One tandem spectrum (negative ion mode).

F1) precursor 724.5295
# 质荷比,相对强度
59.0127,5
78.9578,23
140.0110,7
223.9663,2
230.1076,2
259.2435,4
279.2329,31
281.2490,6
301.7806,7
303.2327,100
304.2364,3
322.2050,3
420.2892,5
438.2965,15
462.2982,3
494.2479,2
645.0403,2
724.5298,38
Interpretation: Likely formula C41H76NO7P ([M-H]-, ion C41H75NO7P-). Observed at 5.9 min. Collision energy 40.
Peak formulas, by exact mass: m/z 140.0110 C2H7NO4P-; m/z 259.2435 C19H31-; m/z 279.2329 C18H31O2-; m/z 281.2490 C18H33O2-; m/z 303.2327 C20H31O2-; m/z 420.2892 C21H43NO5P-; m/z 724.5298 C41H75NO7P- (precursor)

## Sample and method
Organism or sample type: Homo sapiens; Rickettsia parkeri
Instrument: Thermo Q Exactive HF hybrid Orbitrap
Preparation in this study: Cells washed in PBS, scraped, extracted in ice-cold methanol with internal lipid standards; HILIC metabolomics and lipidomics on Q Exactive HF, positive and negative mode separately, full MS-ddMS2.
Treatment: Rickettsia parkeri infection
Time: 4 days
Strain: A549
Material: A549 cells
Dataset: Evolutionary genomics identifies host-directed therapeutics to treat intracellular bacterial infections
